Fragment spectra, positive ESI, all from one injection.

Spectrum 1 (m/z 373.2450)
60.045 <8> C2H6NO+
70.065 <55> C4H8N+
72.081 <60> C4H10N+
84.045 <23> C4H6NO+
84.081 <29> C5H10N+
86.097 <100> C5H12N+
87.056 <8> C3H7N2O+
102.055 <25> C4H8NO2+
110.072 <19> C5H8N3+
129.102 <42> C6H13N2O+
130.086 <15> C6H12NO2+
136.076 <17> C8H10NO+
147.077 <9> C5H11N2O3+
147.113 <26> C6H15N2O2+
181.061 <15> C8H9N2O3+
185.056 <8> C7H9N2O4+
199.181 <8> C11H23N2O+
216.099 <9> C8H14N3O4+
Result: C17H33N4O5+; most likely C17H32N4O5 as [M+H]+. No structure assigned. (p = 0.90). Eluted at 1.1 min.

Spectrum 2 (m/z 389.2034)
70.066 <19> C4H8N+
72.081 <28> C4H10N+
84.045 <31> C4H6NO+
84.081 <16> C5H10N+
86.097 <100> C5H12N+
101.071 <11> C4H9N2O+
102.055 <24> C4H8NO2+
129.066 <12> C5H9N2O2+
129.102 <21> C6H13N2O+
132.102 <33> C6H14NO2+
143.118 <25> C7H15N2O+
147.077 <16> C5H11N2O3+
147.113 <12> C6H15N2O2+
159.077 <11> C6H11N2O3+
171.113 <13> C8H15N2O2+
187.072 <12> C7H11N2O4+
197.129 <11> C10H17N2O2+
201.124 <12> C9H17N2O3+
Result: C16H29N4O7+; most likely C16H28N4O7 as [M+H]+. No structure assigned. (p = 0.98). Eluted at 1.1 min.
Possible structures for C16H28N4O7 [M+H]+ (probability): Gln-Glu-Ile, CCC(C)C(NC(=O)C(CCC(=O)O)NC(=O)C(N)CCC(N)=O)C(=O)O 6% | Glu-Gln-Ile, CCC(C)C(NC(=O)C(CCC(N)=O)NC(=O)C(N)CCC(=O)O)C(=O)O 4% | none of these 90%

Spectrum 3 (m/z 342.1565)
70.066 <73> C4H8N+
72.081 <22> C4H10N+
74.060 <4> C3H8NO+
84.045 <4> C4H6NO+
84.081 <14> C5H10N+
86.097 <42> C5H12N+
110.071 <62> C5H8N3+
120.081 <6> C8H10N+
129.102 <7> C6H13N2O+
156.077 <100> C6H10N3O2+
159.092 <19> C10H11N2+
170.060 <13> C11H8NO+
324.146 <5> C17H18N5O2+ (loss of H2O)
325.131 <21> C17H17N4O3+ (loss of NH3)
342.157 <7> C17H20N5O3+ precursor
Result: The ion is C17H20N5O3+. Class: Carboxylic acids and derivatives. (p = 0.99). Eluted at 1.1 min.

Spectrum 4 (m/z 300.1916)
60.045 <5> C2H6NO+
70.065 <65> C4H8N+
72.081 <65> C4H10N+
84.045 <4> C4H6NO+
84.081 <19> C5H10N+
86.097 <57> C5H12N+
87.055 <5> C3H7N2O+
110.072 <4> C5H8N3+
129.103 <6> C6H13N2O+
141.103 <16> C7H13N2O+
169.098 <11> C8H13N2O2+
173.129 <100> C8H17N2O2+
201.123 <28> C9H17N2O3+ (loss of C5H9NO)
229.155 <30> C11H21N2O3+ (loss of C3H5NO)
Result: The ion is C14H26N3O4+. Another ion of the same compound would help confirm this. (p = 0.96). Eluted at 1.2 min.

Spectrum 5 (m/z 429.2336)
70.065 <100> C4H8N+
72.081 <27> C4H10N+
84.045 <4> C4H6NO+
84.081 <14> C5H10N+
86.097 <31> C5H12N+
101.071 <7> C4H9N2O+
110.071 <4> C5H8N3+
129.103 <7> C6H13N2O+
169.097 <4> C8H13N2O2+
187.108 <6> C8H15N2O3+
215.105 <5>
215.140 <87> C10H19N2O3+
226.119 <4> C10H16N3O3+
237.073 <4> C7H13N2O7+
Result: C19H33N4O7+; most likely C19H32N4O7 as [M+H]+. No structure assigned. (p = 0.97). Eluted at 1.2 min.
Possible structures for C19H32N4O7 [M+H]+ (probability): CC(C)C(N)C(=O)NC(CC(=O)O)C(=O)N1CCCC1C(=O)NC(C(=O)O)C(C)C (in silico) 22% | none of these 78%

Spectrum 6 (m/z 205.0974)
60.045 <7>
72.081 <27>
118.065 <7> C8H8N+ (loss of C3H5NO2)
120.081 <7>
144.081 <16> C10H10N+ (loss of CH3NO2)
146.060 <76> C9H8NO+ (loss of C2H5NO)
159.092 <5> C10H11N2+ (loss of CH2O2)
188.071 <100> C11H10NO2+ (loss of NH3)
Result: Putatively Tryptophan (C11H12N2O2, [M+H]+): c1cccc2[nH]cc(CC(N)C(=O)O)c12 Ambiguous: O=C(O)CNCc1c[nH]c2ccccc12 fits too. Eluted at 1.3 min.

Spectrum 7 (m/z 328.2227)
70.066 <22> C4H8N+
72.081 <12> C4H10N+
74.060 <4> C3H8NO+
84.044 <5> C4H6NO+
84.081 <17> C5H10N+
86.097 <100> C5H12N+
102.055 <4> C4H8NO2+
129.103 <13> C6H13N2O+
130.050 <20> C5H8NO3+
215.139 <55> C10H19N2O3+
243.136 <6>
328.223 <6> C16H30N3O4+ precursor
Result: The ion is C16H30N3O4+. (p = 1.00). Eluted at 1.4 min.

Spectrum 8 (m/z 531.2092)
70.066 <16> C4H8N+
72.081 <9> C4H10N+
86.097 <55> C5H12N+
102.055 <5> C4H8NO2+
130.050 <9> C5H8NO3+
136.076 <100> C8H10NO+
147.077 <22> C5H11N2O3+
182.080 <17>
201.087 <5> C8H13N2O4+
201.124 <4> C9H17N2O3+
202.087 <11> C12H12NO2+
218.114 <19> C8H16N3O4+
239.102 <5> C11H15N2O4+
265.119 <40> C13H17N2O4+
293.113 <15> C14H17N2O5+
296.197 <10> C15H26N3O3+
350.135 <6> C16H20N3O6+
Result: C25H31N4O9+; most likely C25H30N4O9 as [M+H]+. No structure assigned. (p = 0.99). Eluted at 1.5 min.
Possible structures for C25H30N4O9 [M+H]+ (probability): NC(Cc1ccc(O)cc1)C(=O)NC(CCC(=O)O)C(=O)NCC(=O)NC(Cc1ccc(O)cc1)C(=O)O (in silico) 21% | none of these 79%

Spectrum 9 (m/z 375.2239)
70.065 <30> C4H8N+
72.081 <60> C4H10N+
84.045 <9> C4H6NO+
84.081 <32> C5H10N+
86.097 <100> C5H12N+
87.056 <7> C3H7N2O+
120.081 <6> C8H10N+
129.102 <39> C6H13N2O+
130.087 <6> C6H12NO2+
143.119 <6>
147.113 <10> C6H15N2O2+
159.113 <34> C7H15N2O2+
173.129 <57> C8H17N2O2+
175.109 <32> C7H15N2O3+
189.124 <11> C8H17N2O3+
201.124 <34> C9H17N2O3+
226.119 <7> C10H16N3O3+
375.226 <7> C16H31N4O6+ precursor
Result: C16H31N4O6+; most likely C16H30N4O6 as [M+H]+. No structure assigned. Class: Polypeptides. (p = 0.97). Eluted at 1.5 min.

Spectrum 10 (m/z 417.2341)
70.066 <37> C4H8N+
72.081 <56> C4H10N+
84.081 <8> C5H10N+
86.097 <100> C5H12N+
98.121 <5>
116.071 <6> C5H10NO2+
120.081 <7> C8H10N+
134.840 <5>
171.114 <9> C8H15N2O2+
186.125 <6>
217.118 <6> C9H17N2O4+
229.155 <10> C11H21N2O3+
247.128 <5>
257.291 <7>
260.167 <6>
328.165 <5> C18H22N3O3+ (loss of H11NO4)
353.931 <5>
Result: C18H33N4O7+; most likely C18H32N4O7 as [M+H]+. No structure assigned. Class: Polypeptides. (p = 0.94). Eluted at 1.6 min.

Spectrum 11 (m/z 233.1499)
60.045 <38> C2H6NO+
70.065 <21> C4H8N+
86.097 <81> C5H12N+
110.071 <5>
120.081 <14> C8H10N+
146.118 <100> C7H16NO2+ (loss of C3H5NO2)
173.129 <43> C8H17N2O2+ (loss of C2H4O2)
233.151 <7> C10H21N2O4+ precursor
Result: C10H21N2O4+; most likely C10H20N2O4 as [M+H]+. No structure assigned. Class: Carboxylic acids and derivatives. (p = 0.98). Eluted at 1.6 min.
Possible structures for C10H20N2O4 [M+H]+ (probability): CCC(C)C(NC(=O)C(N)CO)C(=O)OC (in silico) 12% | none of these 88%

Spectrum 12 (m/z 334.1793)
70.065 <24> C4H8N+
72.081 <15> C4H10N+
84.045 <6> C4H6NO+
84.081 <5> C5H10N+
86.097 <100> C5H12N+
102.055 <4> C4H8NO2+
110.071 <8> C5H8N3+
120.081 <7> C8H10N+
129.102 <8> C6H13N2O+
136.076 <4> C8H10NO+
150.059 <17> C5H12NO2S+
157.134 <83> C8H17N2O+
185.129 <16> C9H17N2O2+
188.071 <5>
270.126 <4> C12H20N3O2S+ (loss of C2H8O2)
Result: C14H28N3O4S+; most likely C14H27N3O4S as [M+H]+. No structure assigned. (p = 0.99). Eluted at 1.8 min.
Possible structures for C14H27N3O4S [M+H]+ (probability): Ala-Ile-Met, CCC(C)C(NC(=O)C(C)N)C(=O)NC(CCSC)C(=O)O 30% | Ala-Leu-Met, CSCCC(NC(=O)C(CC(C)C)NC(=O)C(C)N)C(=O)O 8% | none of these 62%

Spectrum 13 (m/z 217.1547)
70.065 <28> C4H8N+
86.097 <97> C5H12N+
146.118 <100> C7H16NO2+ (loss of C3H5NO)
149.011 <4>
157.026 <32>
157.134 <15> C8H17N2O+ (loss of C2H4O2)
194.944 <14>
Result: C10H21N2O3+; most likely C10H20N2O3 as [M+H]+. No structure assigned. Class: Carboxylic acids and derivatives. (p = 0.96). Eluted at 1.9 min.

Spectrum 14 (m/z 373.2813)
70.066 <52> C4H8N+
72.081 <30> C4H10N+
84.045 <17> C4H6NO+
84.081 <56> C5H10N+
86.097 <100> C5H12N+
110.072 <12> C5H8N3+
129.102 <61> C6H13N2O+
130.086 <14> C6H12NO2+
143.118 <4>
147.113 <15> C6H15N2O2+
157.133 <5>
159.113 <11>
199.181 <11> C11H23N2O+
204.135 <11>
373.282 <10> C18H37N4O4+ precursor
Result: [M+H]+ of C18H36N4O4. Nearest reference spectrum isoleucylisoleucyllysine, CCC(C)C(N)C(=O)NC(C(=O)NC(CCCCN)C(=O)O)C(C)CC; the fit is partial, so an isomer is as likely. Class: Organic Polymers > Polypeptides. Eluted at 1.9 min.

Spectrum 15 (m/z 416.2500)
70.065 <59> C4H8N+
72.081 <96> C4H10N+
75.056 <29> C2H7N2O+
84.044 <17> C4H6NO+
84.081 <22> C5H10N+
86.096 <100> C5H12N+
87.055 <6> C3H7N2O+
129.066 <9> C5H9N2O2+
129.102 <18> C6H13N2O+
132.102 <7> C6H14NO2+
136.076 <16> C8H10NO+
141.066 <7> C6H9N2O2+
143.118 <7> C7H15N2O+
157.134 <8> C8H17N2O+
169.061 <20> C7H9N2O3+
186.088 <55> C7H12N3O3+
215.138 <6> C10H19N2O3+
231.170 <9> C11H23N2O3+
Result: C18H34N5O6+; most likely C18H33N5O6 as [M+H]+. No structure assigned. (p = 0.99). Eluted at 2.0 min.

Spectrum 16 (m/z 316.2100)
62.060 <5> C2H8NO+
70.065 <15> C4H8N+
72.081 <12> C4H10N+
84.044 <5> C4H6NO+
84.081 <17> C5H10N+
86.097 <100> C5H12N+
102.091 <85> C5H12NO+
123.117 <24> C9H15+
128.107 <5> C7H14NO+
129.102 <14>
199.181 <29>
203.139 <6>
227.176 <6>
316.212 <28> C16H30NO5+ precursor
Result: C16H30NO5+; most likely C16H29NO5 as [M+H]+. No structure assigned. Class: Fatty Acyls. (p = 0.90). Eluted at 2.0 min.
Possible structures for C16H29NO5 [M+H]+ (probability): COC(=O)CCC(=O)OCCN1C(C)(C)CC(O)CC1(C)C 10% | CC1(C)CC(OC(=O)CCCC(=O)O)CC(C)(C)N1CCO (in silico) 4% | COC(=O)CCC(=O)OC1CC(C)(C)N(CCO)C(C)(C)C1 (in silico) 4% | none of these 82%

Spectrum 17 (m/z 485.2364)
70.065 <59> C4H8N+
72.081 <33> C4H10N+
84.045 <8> C4H6NO+
84.081 <76> C5H10N+
86.097 <55> C5H12N+
102.055 <5> C4H8NO2+
110.071 <49> C5H8N3+
126.056 <5> C6H8NO2+
129.102 <19> C6H13N2O+
130.087 <5> C6H12NO2+
136.075 <6> C8H10NO+
154.049 <5> C7H8NO3+
156.077 <100> C6H10N3O2+
187.108 <10> C8H15N2O3+
194.090 <5>
220.222 <4>
269.161 <9>
485.237 <8> C20H33N6O8+ precursor
Result: C20H33N6O8+; most likely C20H32N6O8 as [M+H]+. No structure assigned. Class: Polypeptides. (p = 0.95). Eluted at 2.0 min.
Possible structures for C20H32N6O8 [M+H]+ (probability): CC(C)CC(NC(=O)C(CCC(=O)O)NC(=O)C(N)CO)C(=O)NC(Cc1cnc[nH]1)C(=O)O (in silico) 9% | CCC(C)C(NC(=O)C(CCC(=O)O)NC(=O)C(N)CO)C(=O)NC(Cc1cnc[nH]1)C(=O)O (in silico) 8% | none of these 83%

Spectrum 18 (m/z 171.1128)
72.045 <7> C3H6NO+ (loss of C5H9NO)
72.081 <100> C4H10N+ (loss of C4H5NO2)
86.097 <36> C5H12N+ (loss of C3H3NO2)
89.071 <11> C3H9N2O+ (loss of C5H6O)
107.950 <5>
125.961 <5>
130.967 <10>
143.118 <24> C7H15N2O+ (loss of CO)
148.977 <18>
Result: The ion is C8H15N2O2+. May be an in-source fragment. (p = 1.00). Eluted at 2.0 min.

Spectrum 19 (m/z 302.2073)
70.066 <25> C4H8N+
72.081 <75> C4H10N+
84.045 <6> C4H6NO+
84.081 <11> C5H10N+
86.097 <41> C5H12N+
120.081 <5> C8H10N+
129.102 <10> C6H13N2O+
132.102 <9> C6H14NO2+
143.118 <100> C7H15N2O+
144.122 <6>
171.113 <29> C8H15N2O2+
Result: C14H28N3O4+; most likely C14H27N3O4 as [M+H]+. No structure assigned. (p = 0.98). Eluted at 2.0 min.
Possible structures for C14H27N3O4 [M+H]+ (probability): Ala-Val-Ile, CCC(C)C(NC(=O)C(NC(=O)C(C)N)C(C)C)C(=O)O 18% | Ala-Val-Leu, CC(C)CC(NC(=O)C(NC(=O)C(C)N)C(C)C)C(=O)O 12% | none of these 70%

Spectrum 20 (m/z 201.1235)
60.045 <23> C2H6NO+
72.081 <22> C4H10N+
74.060 <14> C3H8NO+
84.045 <7> C4H6NO+
86.097 <100> C5H12N+
87.055 <14> C3H7N2O+
101.071 <11> C4H9N2O+
102.055 <6> C4H8NO2+ (loss of C5H9NO)
128.107 <16> C7H14NO+ (loss of C2H3NO2)
155.975 <9>
156.102 <9> C8H14NO2+ (loss of CH3NO)
173.129 <66> C8H17N2O2+ (loss of CO)
177.957 <7>
Result: C9H17N2O3+; most likely C9H16N2O3 as [M+H]+. No structure assigned. Class: Carboxylic acids and derivatives. (p = 0.87). Eluted at 2.1 min.
Possible structures for C9H16N2O3 [M+H]+ (probability): Cyclo-(Ile-Ser), CCC(C)C1NC(=O)C(CO)NC1=O 29% | CC(C)CC1N=C(O)C(CO)N=C1O 19% | none of these 52%

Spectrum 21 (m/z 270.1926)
70.065 <81> C4H8N+
72.081 <13> C4H10N+
74.060 <9> C3H8NO+
84.081 <18> C5H10N+
86.097 <32> C5H12N+
98.060 <9> C5H8NO+
110.071 <11> C5H8N3+
112.087 <46> C5H10N3+
113.071 <9> C5H9N2O+
115.087 <8> C5H11N2O+
129.102 <16> C6H13N2O+
140.082 <11> C6H10N3O+
157.109 <84> C6H13N4O+
183.149 <39> C10H19N2O+ (loss of C2H5N3O)
211.145 <11> C11H19N2O2+ (loss of CH5N3)
225.171 <24> C11H21N4O+ (loss of CH3NO)
242.198 <100> C11H24N5O+ (loss of CO)
270.192 <37> C12H24N5O2+ precursor
Result: The ion is C12H24N5O2+. Class: Carboxylic acids and derivatives. (p = 0.99). Eluted at 2.1 min.

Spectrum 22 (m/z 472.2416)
70.065 <100> C4H8N+
72.081 <27> C4H10N+
84.045 <11> C4H6NO+
84.081 <9> C5H10N+
86.097 <30> C5H12N+
101.071 <4> C4H9N2O+
110.071 <10> C5H8N3+
129.102 <14> C6H13N2O+
155.082 <17> C7H11N2O2+
201.124 <10> C9H17N2O3+
212.103 <7> C9H14N3O3+
244.129 <45> C10H18N3O4+
Result: The ion is C20H34N5O8+. (p = 0.95). Eluted at 2.1 min.

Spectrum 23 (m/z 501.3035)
70.065 <26> C4H8N+
72.081 <47> C4H10N+
84.045 <31> C4H6NO+
84.081 <13> C5H10N+
86.097 <100> C5H12N+
101.071 <83> C4H9N2O+
118.086 <25> C5H12NO2+
129.103 <18> C6H13N2O+
133.061 <11> C4H9N2O3+
155.082 <14> C7H11N2O2+
157.134 <71> C8H17N2O+
182.092 <13> C8H12N3O2+
185.129 <30> C9H17N2O2+
200.103 <13> C8H14N3O3+
243.134 <12> C11H19N2O4+
299.171 <23> C13H23N4O4+
313.187 <26> C14H25N4O4+
384.224 <11> C17H30N5O5+
Result: C22H41N6O7+; most likely C22H40N6O7 as [M+H]+. No structure assigned. Class: Carboxylic acids and derivatives. (p = 0.94). Eluted at 2.1 min.
Possible structures for C22H40N6O7 [M+H]+ (probability): CCC(C)C(NC(=O)C(C)N)C(=O)NC(CCC(N)=O)C(=O)NC(C)C(=O)NC(C(=O)O)C(C)C 16% | CC(C)CC(NC(=O)C(C)N)C(=O)NC(CCC(N)=O)C(=O)NC(C)C(=O)NC(C(=O)O)C(C)C (in silico) 6% | none of these 78%

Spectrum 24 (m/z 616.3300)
70.066 <100> C4H8N+
72.081 <21> C4H10N+
84.045 <15> C4H6NO+
84.081 <8> C5H10N+
86.096 <31> C5H12N+
102.055 <14> C4H8NO2+
110.071 <5> C5H8N3+
129.102 <16> C6H13N2O+
157.097 <5> C7H13N2O2+
183.149 <58> C10H19N2O+
185.165 <5> C10H21N2O+
202.083 <16> C7H12N3O4+
205.119 <7>
211.144 <58> C11H19N2O2+
299.135 <18>
310.211 <16>
412.224 <7> C23H30N3O4+
415.256 <20>
Result: C26H46N7O10+; most likely C26H45N7O10 as [M+H]+. No structure assigned. (p = 0.99). Eluted at 2.1 min.

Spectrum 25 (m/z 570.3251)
70.065 <52> C4H8N+
72.081 <14> C4H10N+
129.066 <6> C5H9N2O2+
155.082 <9> C7H11N2O2+
155.118 <5> C8H15N2O+
157.098 <6> C7H13N2O2+
169.134 <4> C9H17N2O+
183.113 <10> C9H15N2O2+
186.088 <15> C7H12N3O3+
215.139 <100> C10H19N2O3+
216.143 <4>
229.130 <17> C9H17N4O3+
254.150 <5> C12H20N3O3+
257.125 <27> C10H17N4O4+
311.172 <7> C14H23N4O4+
328.198 <16>
356.193 <18> C15H26N5O5+
Result: C25H44N7O8+; most likely C25H43N7O8 as [M+H]+. No structure assigned. Class: Polypeptides. (p = 0.94). Eluted at 2.1 min.
Possible structures for C25H43N7O8 [M+H]+ (probability): CC(N)C(=O)NCC(=O)NCC(=O)NC(C)C(=O)NC(C(=O)N1CCCC1C(=O)NC(C(=O)O)C(C)C)C(C)C (in silico) 7% | CC(NC(=O)CN)C(=O)NCC(=O)NC(C)C(=O)NC(C(=O)N1CCCC1C(=O)NC(C(=O)O)C(C)C)C(C)C (in silico) 3% | none of these 90%

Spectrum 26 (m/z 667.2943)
70.065 <15> C4H8N+
72.081 <41> C4H10N+
84.045 <15> C4H6NO+
90.055 <8> C3H8NO2+
102.055 <17> C4H8NO2+
120.081 <18> C8H10N+
129.102 <36> C6H13N2O+
136.076 <100> C8H10NO+
157.097 <22> C7H13N2O2+
187.071 <14> C7H11N2O4+
201.087 <41> C8H13N2O4+
202.086 <7> C12H12NO2+
219.098 <7>
265.118 <53> C13H17N2O4+
286.141 <8> C12H20N3O5+
293.113 <51> C14H17N2O5+
350.136 <39> C16H20N3O6+
421.208 <20>
Result: C29H43N6O12+; most likely C29H42N6O12 as [M+H]+. No structure assigned. Class: Polypeptides. (p = 0.93). Eluted at 2.1 min.
Possible structures for C29H42N6O12 [M+H]+ (probability): CC(NC(=O)C(CCC(=O)O)NC(=O)C(NC(=O)CNC(=O)C(CCC(=O)O)NC(=O)C(N)Cc1ccc(O)cc1)C(C)C)C(=O)O (in silico) 18% | none of these 82%

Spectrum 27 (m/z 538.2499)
70.066 <11> C4H8N+
72.081 <6> C4H10N+
84.045 <7> C4H6NO+
84.081 <7> C5H10N+
86.097 <19> C5H12N+
102.055 <7> C4H8NO2+
129.102 <5> C6H13N2O+
132.102 <6> C6H14NO2+
136.076 <100> C8H10NO+
147.044 <6> C9H7O2+
197.129 <10> C10H17N2O2+
226.084 <7>
233.092 <19> C12H13N2O3+
243.134 <23> C11H19N2O4+
244.092 <6> C9H14N3O5+
261.087 <11> C13H13N2O4+
278.113 <25> C13H16N3O4+
407.154 <7>
Result: C24H36N5O9+; most likely C24H35N5O9 as [M+H]+. No structure assigned. Class: Polypeptides. (p = 0.99). Eluted at 2.2 min.
Possible structures for C24H35N5O9 [M+H]+ (probability): CC(C)CC(NC(=O)C(CCC(=O)O)NC(=O)C(CC(N)=O)NC(=O)C(N)Cc1ccc(O)cc1)C(=O)O (in silico) 7% | CCC(C)C(NC(=O)C(CCC(=O)O)NC(=O)C(CC(N)=O)NC(=O)C(N)Cc1ccc(O)cc1)C(=O)O (in silico) 7% | none of these 86%

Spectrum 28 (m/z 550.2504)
56.050 <8> C3H6N+
70.065 <95> C4H8N+
72.081 <18> C4H10N+
74.060 <14> C3H8NO+
84.045 <14> C4H6NO+
84.081 <14> C5H10N+
86.097 <25> C5H12N+
101.071 <4> C4H9N2O+
102.055 <8> C4H8NO2+
110.071 <15> C5H8N3+
120.081 <14> C8H10N+
129.102 <9> C6H13N2O+
136.076 <9> C8H10NO+
153.102 <5> C8H13N2O+
187.108 <100> C8H15N2O3+
235.107 <25> C12H15N2O3+
Result: The ion is C25H36N5O9+. (p = 0.93). Eluted at 2.2 min.

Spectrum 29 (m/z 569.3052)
60.056 <7>
70.065 <100> C4H8N+
72.081 <8> C4H10N+
84.044 <5> C4H6NO+
84.081 <8> C5H10N+
86.097 <8> C5H12N+
102.055 <5> C4H8NO2+
110.072 <10> C5H8N3+
116.071 <7> C5H10NO2+
120.081 <8> C8H10N+
127.087 <8> C6H11N2O+
129.102 <7> C6H13N2O+
141.102 <36> C7H13N2O+
169.097 <15> C8H13N2O2+
175.119 <35> C6H15N4O2+
199.108 <6> C9H15N2O3+
227.103 <5> C10H15N2O4+
569.304 <42> C24H41N8O8+ precursor
Result: C24H41N8O8+; most likely C24H40N8O8 as [M+H]+. No structure assigned. Class: Polypeptides. (p = 0.92). Eluted at 2.3 min.
Possible structures for C24H40N8O8 [M+H]+ (probability): CC(N)C(=O)N1CCCC1C(=O)N1CCCC1C(=O)NC(CCC(=O)O)C(=O)NC(CCCNC(=N)N)C(=O)O (in silico) 17% | none of these 83%

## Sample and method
Organism or sample type: Mus musculus
Instrument: Q Exactive
Method: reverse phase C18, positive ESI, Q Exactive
Material: ileum
Extract: methanol-water (1:1)
Data set: ABX 3D Mouse Plates 1-16
Keywords: 3DMouse
MassIVE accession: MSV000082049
